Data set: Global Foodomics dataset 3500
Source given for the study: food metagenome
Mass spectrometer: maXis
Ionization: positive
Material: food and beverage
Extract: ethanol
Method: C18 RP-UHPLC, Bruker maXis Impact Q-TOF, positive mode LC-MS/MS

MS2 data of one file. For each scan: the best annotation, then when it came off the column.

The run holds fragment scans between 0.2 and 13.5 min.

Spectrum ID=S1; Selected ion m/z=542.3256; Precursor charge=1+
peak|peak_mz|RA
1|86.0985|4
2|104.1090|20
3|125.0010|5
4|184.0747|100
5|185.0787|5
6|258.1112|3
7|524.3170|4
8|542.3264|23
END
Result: Level 3: LPC 20:5 | C28H48NO7P | [M+H]+. Retention 6.5 min.
Peaks:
- 542.3264 C28H49NO7P+ (precursor)
- 184.0747 C5H15NO4P+
- 125.0010 C2H6O4P+

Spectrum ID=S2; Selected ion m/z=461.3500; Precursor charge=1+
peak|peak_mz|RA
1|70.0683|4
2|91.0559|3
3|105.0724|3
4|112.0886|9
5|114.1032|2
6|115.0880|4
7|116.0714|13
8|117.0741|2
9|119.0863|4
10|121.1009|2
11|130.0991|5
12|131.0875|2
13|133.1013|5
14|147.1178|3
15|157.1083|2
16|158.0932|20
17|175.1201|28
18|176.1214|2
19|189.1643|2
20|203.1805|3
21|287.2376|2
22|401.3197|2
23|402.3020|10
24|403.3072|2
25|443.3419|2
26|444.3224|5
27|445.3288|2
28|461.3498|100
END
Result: FA 20:4 amide of arginine, C26H44N4O3, [M+H]+ (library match). Retention 6.7 min.
Peaks:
- 461.3498 C26H45N4O3+ (precursor)
- 443.3419 C26H43N4O2+ (H2O lost)
- 401.3197 C25H41N2O2+ (CH4N2O lost)
- 203.1805 C15H23+
- 189.1643 C14H21+
- 175.1201 C6H15N4O2+
- 158.0932 C6H12N3O2+
- 147.1178 C11H15+
- 133.1013 C10H13+
- 131.0875 C10H11+
- 130.0991 C5H12N3O+
- 119.0863 C9H11+
- 116.0714 C5H10NO2+
- 115.0880 C5H11N2O+
- 114.1032 C5H12N3+
- 112.0886 C5H10N3+

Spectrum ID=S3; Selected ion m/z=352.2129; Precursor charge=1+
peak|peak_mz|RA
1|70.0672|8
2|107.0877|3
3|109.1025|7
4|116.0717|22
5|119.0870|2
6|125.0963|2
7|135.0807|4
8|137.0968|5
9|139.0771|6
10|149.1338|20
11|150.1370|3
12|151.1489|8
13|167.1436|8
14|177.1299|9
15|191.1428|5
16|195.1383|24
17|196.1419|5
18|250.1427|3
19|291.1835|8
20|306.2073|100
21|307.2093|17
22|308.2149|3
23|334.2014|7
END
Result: Likely formula C19H29NO5 ([M+H]+, ion C19H30NO5+). Retention 5.3 min.
Peaks:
- 306.2073 C18H28NO3+ (CH2O2 lost)
- 195.1383 C12H19O2+ (C7H11NO3 lost)
- 167.1436 C11H19O+ (C8H11NO4 lost)
- 151.1489 C11H19+
- 149.1338 C11H17+
- 139.0771 C8H11O2+
- 137.0968 C9H13O+
- 135.0807 C9H11O+
- 116.0717 C5H10NO2+
- 109.1025 C8H13+

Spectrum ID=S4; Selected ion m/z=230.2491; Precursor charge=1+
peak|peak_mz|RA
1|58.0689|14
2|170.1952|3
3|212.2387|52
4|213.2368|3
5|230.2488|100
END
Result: Likely formula C14H31NO ([M+H]+, ion C14H32NO+). Retention 6.1 min.
Possible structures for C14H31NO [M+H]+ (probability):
- 12-(dimethylamino)dodecan-6-ol, CCCCCC(O)CCCCCCN(C)C, p=0.07
- CCCCCCCCC(CN(C)C)C(C)O (in silico), p=0.06
- 1-(undecylamino)propan-2-ol, CCCCCCCCCCCNCC(C)O, p=0.05
- none of these, p=0.82
Peaks:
- 230.2488 C14H32NO+ (precursor)
- 212.2387 C14H30N+ (H2O lost)

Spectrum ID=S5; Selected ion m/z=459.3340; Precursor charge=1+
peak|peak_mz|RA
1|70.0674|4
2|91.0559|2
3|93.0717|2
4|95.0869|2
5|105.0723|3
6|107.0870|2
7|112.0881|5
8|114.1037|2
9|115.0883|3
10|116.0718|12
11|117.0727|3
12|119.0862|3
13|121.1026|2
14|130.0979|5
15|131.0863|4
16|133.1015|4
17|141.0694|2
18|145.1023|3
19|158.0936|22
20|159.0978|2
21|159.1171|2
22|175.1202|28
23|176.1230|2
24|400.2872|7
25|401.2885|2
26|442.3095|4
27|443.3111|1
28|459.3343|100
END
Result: Likely formula C26H42N4O3 ([M+H]+, ion C26H43N4O3+). Class: Carboxylic acids and derivatives. Retention 6.4 min.
Peaks:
- 459.3343 C26H43N4O3+ (precursor)
- 442.3095 C26H40N3O3+ (NH3 lost)
- 400.2872 C25H38NO3+ (CH5N3 lost)
- 175.1202 C6H15N4O2+
- 159.1171 C12H15+
- 158.0936 C6H12N3O2+
- 145.1023 C11H13+
- 133.1015 C10H13+
- 131.0863 C10H11+
- 130.0979 C5H12N3O+
- 121.1026 C9H13+
- 119.0862 C9H11+
- 116.0718 C5H10NO2+
- 115.0883 C5H11N2O+
- 114.1037 C5H12N3+
- 112.0881 C5H10N3+
- 107.0870 C8H11+
- 95.0869 C7H11+
- 91.0559 C7H7+

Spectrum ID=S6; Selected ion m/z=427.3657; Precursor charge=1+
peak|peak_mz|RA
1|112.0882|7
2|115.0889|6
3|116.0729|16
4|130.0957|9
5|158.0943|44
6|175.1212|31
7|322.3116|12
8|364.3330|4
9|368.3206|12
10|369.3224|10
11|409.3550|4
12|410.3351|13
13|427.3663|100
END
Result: Likely formula C23H46N4O3 ([M+H]+, ion C23H47N4O3+). Retention 7.1 min.
Possible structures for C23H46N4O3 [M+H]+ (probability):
- CCCCCCCCCCCCCCCCC(=O)NC(CCCNC(=N)N)C(=O)O (in silico), p=0.12
- none of these, p=0.88
Peaks:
- 427.3663 C23H47N4O3+ (precursor)
- 409.3550 C23H45N4O2+ (H2O lost)
- 368.3206 C22H42NO3+ (CH5N3 lost)
- 364.3330 C22H42N3O+ (CH5NO2 lost)
- 175.1212 C6H15N4O2+
- 158.0943 C6H12N3O2+
- 112.0882 C5H10N3+

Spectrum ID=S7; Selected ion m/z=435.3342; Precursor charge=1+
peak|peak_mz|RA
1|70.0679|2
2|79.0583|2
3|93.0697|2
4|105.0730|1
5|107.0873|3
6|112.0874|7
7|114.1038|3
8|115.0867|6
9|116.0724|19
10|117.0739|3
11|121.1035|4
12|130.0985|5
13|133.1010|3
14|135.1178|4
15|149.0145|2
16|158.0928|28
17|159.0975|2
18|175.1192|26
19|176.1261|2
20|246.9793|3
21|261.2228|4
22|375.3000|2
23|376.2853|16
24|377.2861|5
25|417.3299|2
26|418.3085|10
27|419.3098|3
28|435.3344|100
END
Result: Likely formula C24H42N4O3 ([M+H]+, ion C24H43N4O3+). Class: Carboxylic acids and derivatives. Retention 6.4 min.
Peaks:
- 435.3344 C24H43N4O3+ (precursor)
- 418.3085 C24H40N3O3+ (NH3 lost)
- 261.2228 C18H29O+ (C6H14N4O2 lost)
- 158.0928 C6H12N3O2+
- 135.1178 C10H15+
- 130.0985 C5H12N3O+
- 116.0724 C5H10NO2+
- 115.0867 C5H11N2O+
- 114.1038 C5H12N3+
- 112.0874 C5H10N3+
- 93.0697 C7H9+

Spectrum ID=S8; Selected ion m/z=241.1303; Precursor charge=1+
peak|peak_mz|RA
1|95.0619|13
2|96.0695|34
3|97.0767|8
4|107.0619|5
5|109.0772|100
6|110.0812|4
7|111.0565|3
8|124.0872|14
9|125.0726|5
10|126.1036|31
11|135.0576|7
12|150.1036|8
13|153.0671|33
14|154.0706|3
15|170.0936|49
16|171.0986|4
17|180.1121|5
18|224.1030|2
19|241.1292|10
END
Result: Neutral formula C10H16N4O3 ([M+H]+); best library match Anserine, SMILES Cn1cncc1CC(NC(=O)CCN)C(=O)O. Retention 0.2 min.
Peaks:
- 241.1292 C10H17N4O3+ (precursor)
- 170.0936 C7H12N3O2+ (*NC(Cc1cncn1C)C(=O)O)
- 153.0671 C7H9N2O2+ (*C(Cc1cncn1C)C(=O)O)
- 150.1036 C8H12N3+ (C2H5NO3 lost)
- 126.1036 C6H12N3+ (C4H5NO3 lost)
- 125.0726 C6H9N2O+ (C4H8N2O2 lost)
- 124.0872 C6H10N3+ (C4H7NO3 lost)
- 111.0565 C5H7N2O+ (C5H10N2O2 lost)
- 109.0772 C6H9N2+ (C4H8N2O3 lost)
- 107.0619 C6H7N2+ (C4H10N2O3 lost)
- 97.0767 C5H9N2+ (*Cc1cncn1C)
- 95.0619 C5H7N2+ (*Cc1cncn1C)

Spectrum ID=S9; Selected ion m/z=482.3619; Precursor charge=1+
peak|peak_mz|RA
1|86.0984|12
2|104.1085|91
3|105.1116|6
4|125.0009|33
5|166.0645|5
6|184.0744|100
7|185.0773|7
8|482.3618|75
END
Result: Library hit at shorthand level: LPC O-16:0 | C24H52NO6P | [M+H]+. Retention 7.2 min.
Peaks:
- 482.3618 C24H53NO6P+ (precursor)
- 184.0744 C5H15NO4P+
- 166.0645 C5H13NO3P+
- 125.0009 C2H6O4P+
- 104.1085 C5H14NO+

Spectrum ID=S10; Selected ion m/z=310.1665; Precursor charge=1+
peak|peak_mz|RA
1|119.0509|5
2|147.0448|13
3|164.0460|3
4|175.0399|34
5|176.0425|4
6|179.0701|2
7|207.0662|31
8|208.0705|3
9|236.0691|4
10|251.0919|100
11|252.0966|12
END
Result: [M]+ of Sinapine (C16H24NO5); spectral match. C(COC(=O)C=Cc1cc(OC)c(O)c(OC)c1)[N+](C)(C)C. Retention 3.1 min.
Peaks:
- 251.0919 C13H15O5+ (*CCOC(=O)C=Cc1cc(OC)c(O)c(OC)c1)
- 207.0662 C11H11O4+ (*C(=O)C=Cc1cc(OC)c(O)c(OC)c1)
- 147.0448 C9H7O2+ coumaroyl acylium
- 119.0509 C8H7O+ (C8H17NO4 lost)

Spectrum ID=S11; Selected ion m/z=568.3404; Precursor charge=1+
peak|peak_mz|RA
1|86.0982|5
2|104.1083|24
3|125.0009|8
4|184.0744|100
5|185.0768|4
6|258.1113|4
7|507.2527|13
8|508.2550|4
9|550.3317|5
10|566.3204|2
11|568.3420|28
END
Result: Fragments are those of a lysophosphatidylcholine. Mass fits LPC 22:6, C30H50NO7P, as [M+H]+. Retention 6.8 min.
Peaks:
- 568.3420 C30H51NO7P+ (precursor)
- 550.3317 C30H49NO6P+ (H2O lost)
- 258.1113 C8H21NO6P+
- 184.0744 C5H15NO4P+
- 125.0009 C2H6O4P+
- 104.1083 C5H14NO+

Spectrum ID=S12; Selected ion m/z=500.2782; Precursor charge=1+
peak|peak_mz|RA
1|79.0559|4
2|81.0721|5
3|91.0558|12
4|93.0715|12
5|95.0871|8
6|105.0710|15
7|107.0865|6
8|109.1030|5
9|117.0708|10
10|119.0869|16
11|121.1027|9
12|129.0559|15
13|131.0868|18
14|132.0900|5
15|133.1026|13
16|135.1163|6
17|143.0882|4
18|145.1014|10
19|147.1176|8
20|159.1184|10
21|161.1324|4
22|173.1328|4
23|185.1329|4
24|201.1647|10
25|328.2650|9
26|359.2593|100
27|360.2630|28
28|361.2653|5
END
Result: LPE 20:5, C25H42NO7P, [M+H]+; lysophosphatidylethanolamine by its class-specific fragments. Retention 6.4 min.
Peaks:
- 359.2593 C23H35O3+ (C2H8NO4P lost)
- 328.2650 C22H34NO+ (C3H9O6P lost)
- 201.1647 C15H21+
- 185.1329 C14H17+
- 173.1328 C13H17+
- 159.1184 C12H15+
- 147.1176 C11H15+
- 145.1014 C11H13+
- 133.1026 C10H13+
- 131.0868 C10H11+
- 129.0559 C6H9O3+
- 121.1027 C9H13+
- 119.0869 C9H11+
- 117.0708 C9H9+
- 107.0865 C8H11+
- 105.0710 C8H9+
- 95.0871 C7H11+
- 93.0715 C7H9+
- 91.0558 C7H7+

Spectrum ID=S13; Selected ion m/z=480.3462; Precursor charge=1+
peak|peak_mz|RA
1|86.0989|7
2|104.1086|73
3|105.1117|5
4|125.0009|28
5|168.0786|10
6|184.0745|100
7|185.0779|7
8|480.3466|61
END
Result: Composition C24H51NO6P+; not identified further. Class: Glycerophospholipids. Retention 6.9 min.
Peaks:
- 480.3466 C24H51NO6P+ (precursor)
- 184.0745 C5H15NO4P+
- 168.0786 C9H12O3+•
- 125.0009 C2H6O4P+
- 104.1086 C5H14NO+

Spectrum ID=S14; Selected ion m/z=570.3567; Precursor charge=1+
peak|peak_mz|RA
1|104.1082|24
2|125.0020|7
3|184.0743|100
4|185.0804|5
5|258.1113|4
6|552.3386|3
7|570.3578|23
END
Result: Level 3: LPC 22:5 | C30H52NO7P | [M+H]+. Retention 7.1 min.
Peaks:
- 570.3578 C30H53NO7P+ (precursor)
- 184.0743 C5H15NO4P+
- 104.1082 C5H14NO+

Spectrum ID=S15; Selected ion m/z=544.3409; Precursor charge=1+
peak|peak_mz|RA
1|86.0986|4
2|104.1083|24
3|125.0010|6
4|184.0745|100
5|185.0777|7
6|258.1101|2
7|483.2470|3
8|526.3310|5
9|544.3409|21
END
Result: [M+H]+ of LPC 20:4, C28H50NO7P (rule-based lipid annotation). Double-bond position and branching are not determined. Retention 6.8 min.
Peaks:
- 544.3409 C28H51NO7P+ (precursor)
- 526.3310 C28H49NO6P+ (H2O lost)
- 184.0745 C5H15NO4P+
- 125.0010 C2H6O4P+
- 104.1083 C5H14NO+

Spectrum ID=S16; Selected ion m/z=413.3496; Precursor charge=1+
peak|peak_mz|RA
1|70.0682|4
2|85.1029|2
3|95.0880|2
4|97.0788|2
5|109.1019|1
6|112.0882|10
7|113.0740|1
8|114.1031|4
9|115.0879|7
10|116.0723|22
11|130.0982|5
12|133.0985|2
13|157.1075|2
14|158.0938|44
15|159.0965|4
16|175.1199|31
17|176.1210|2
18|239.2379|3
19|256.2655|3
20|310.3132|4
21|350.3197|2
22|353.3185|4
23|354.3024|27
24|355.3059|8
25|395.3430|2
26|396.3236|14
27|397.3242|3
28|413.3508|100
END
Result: Likely formula C22H44N4O3 ([M+H]+, ion C22H45N4O3+). Retention 6.8 min.
Possible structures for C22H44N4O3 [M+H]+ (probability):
- C16:0 N-Acyl Arginine, CCCCCCCCCCCCCCCC(=O)NC(CCCN=C(N)N)C(=O)O, p=0.16
- none of these, p=0.84
Peaks:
- 413.3508 C22H45N4O3+ (precursor)
- 396.3236 C22H42N3O3+ (NH3 lost)
- 354.3024 C21H40NO3+ (CH5N3 lost)
- 353.3185 C21H41N2O2+ (CH4N2O lost)
- 310.3132 C20H40NO+ (C2H5N3O2 lost)
- 256.2655 C16H34NO+ (C6H11N3O2 lost)
- 239.2379 C16H31O+ (C6H14N4O2 lost)
- 175.1199 C6H15N4O2+
- 158.0938 C6H12N3O2+
- 133.0985 C5H13N2O2+
- 130.0982 C5H12N3O+
- 116.0723 C5H10NO2+
- 115.0879 C5H11N2O+
- 114.1031 C5H12N3+
- 112.0882 C5H10N3+

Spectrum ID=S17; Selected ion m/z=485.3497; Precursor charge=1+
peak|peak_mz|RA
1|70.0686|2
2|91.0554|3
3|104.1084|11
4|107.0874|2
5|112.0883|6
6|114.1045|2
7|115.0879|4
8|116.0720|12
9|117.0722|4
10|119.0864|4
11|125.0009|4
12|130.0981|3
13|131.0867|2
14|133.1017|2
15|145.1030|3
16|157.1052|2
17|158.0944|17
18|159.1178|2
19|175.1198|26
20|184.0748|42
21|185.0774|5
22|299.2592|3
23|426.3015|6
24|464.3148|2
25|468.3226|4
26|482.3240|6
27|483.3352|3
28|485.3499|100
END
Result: Formula only (level 4): C28H44N4O3, [M+H]+. Retention 6.7 min.
Peaks:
- 485.3499 C28H45N4O3+ (precursor)
- 184.0748 C10H8N4+•
- 175.1198 C6H15N4O2+
- 159.1178 C12H15+
- 158.0944 C6H12N3O2+
- 145.1030 C11H13+
- 133.1017 C10H13+
- 131.0867 C10H11+
- 130.0981 C5H12N3O+
- 119.0864 C9H11+
- 116.0720 C5H10NO2+
- 115.0879 C5H11N2O+
- 112.0883 C5H10N3+
- 104.1084 C5H14NO+
- 91.0554 C7H7+

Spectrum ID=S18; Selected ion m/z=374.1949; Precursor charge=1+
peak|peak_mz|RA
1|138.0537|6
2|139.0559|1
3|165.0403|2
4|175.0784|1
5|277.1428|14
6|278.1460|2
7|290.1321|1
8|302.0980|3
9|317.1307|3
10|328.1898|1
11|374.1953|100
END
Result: Likely formula C19H29NO5 ([M+Na]+, ion C19H29NNaO5+). Class: Carboxylic acids and derivatives. Retention 5.3 min.
Peaks:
- 374.1953 C19H29NNaO5+ (precursor)
- 328.1898 C18H27NNaO3+ (CH2O2 lost)
- 277.1428 C14H22NaO4+ (C5H7NO lost)
- 138.0537 C5H9NNaO2+

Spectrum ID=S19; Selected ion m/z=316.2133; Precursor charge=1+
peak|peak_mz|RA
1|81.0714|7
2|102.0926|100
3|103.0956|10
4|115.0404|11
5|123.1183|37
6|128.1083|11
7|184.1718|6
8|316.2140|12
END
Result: Likely formula C16H29NO5 ([M+H]+, ion C16H30NO5+). Class: Fatty Acyls. Retention 2.5 min.
Possible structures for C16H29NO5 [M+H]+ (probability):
- COC(=O)CCC(=O)OCCN1C(C)(C)CC(O)CC1(C)C, p=0.11
- CC1(C)CC(OC(=O)CCCC(=O)O)CC(C)(C)N1CCO (in silico), p=0.03
- COC(=O)CCC(=O)OC1CC(C)(C)N(CCO)C(C)(C)C1 (in silico), p=0.03
- none of these, p=0.83
Peaks:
- 316.2140 C16H30NO5+ (precursor)
- 184.1718 C11H22NO+ (C5H8O4 lost)
- 128.1083 C7H14NO+ (C9H16O4 lost)
- 123.1183 C9H15+ (C7H15NO5 lost)
- 115.0404 C5H7O3+
- 102.0926 C5H12NO+
- 81.0714 C6H9+

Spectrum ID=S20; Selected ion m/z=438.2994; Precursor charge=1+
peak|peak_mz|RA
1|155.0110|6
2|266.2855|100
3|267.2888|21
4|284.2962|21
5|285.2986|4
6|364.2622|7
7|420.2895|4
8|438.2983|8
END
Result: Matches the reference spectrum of LPE O-16:1: C21H44NO6P, ion [M+H]+. Retention 7.1 min.
Peaks:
- 438.2983 C21H45NO6P+ (precursor)
- 420.2895 C21H43NO5P+ (H2O lost)
- 364.2622 C18H39NO4P+ (C3H6O2 lost)
- 284.2962 C18H38NO+ (C3H7O5P lost)
- 266.2855 C18H36N+ (C3H9O6P lost)
- 155.0110 C3H8O5P+

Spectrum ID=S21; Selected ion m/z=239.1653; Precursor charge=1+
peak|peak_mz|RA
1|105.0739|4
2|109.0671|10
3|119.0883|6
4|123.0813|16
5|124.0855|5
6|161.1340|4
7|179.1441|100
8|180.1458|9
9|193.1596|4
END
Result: Likely formula C14H22O3 ([M+H]+, ion C14H23O3+). Retention 6.9 min.
Possible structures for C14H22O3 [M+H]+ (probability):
- 3,4-Dimethyl-5-pentyl-2-furanpropanoic acid, CCCCCc1oc(CCC(=O)O)c(C)c1C, p=0.25
- none of these, p=0.75
Peaks:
- 179.1441 C12H19O+ (C2H4O2 lost)
- 123.0813 C8H11O+ (C6H12O2 lost)

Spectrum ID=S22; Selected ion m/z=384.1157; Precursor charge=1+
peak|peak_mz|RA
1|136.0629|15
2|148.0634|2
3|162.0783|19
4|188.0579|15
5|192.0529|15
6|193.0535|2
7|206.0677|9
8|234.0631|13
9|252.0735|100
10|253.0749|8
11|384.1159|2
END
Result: [M+H]+ of S-N6-succinyladenosine (C14H17N5O8); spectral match. O=C(O)CC(Nc1ncnc2c1ncn2C1OC(CO)C(O)C1O)C(=O)O. Retention 0.6 min.
Peaks:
- 384.1159 C14H18N5O8+ (precursor)
- 192.0529 C7H6N5O2+ (C7H12O6 lost)
- 162.0783 C7H8N5+
- 148.0634 C6H6N5+
- 136.0629 C5H6N5+ protonated adenine
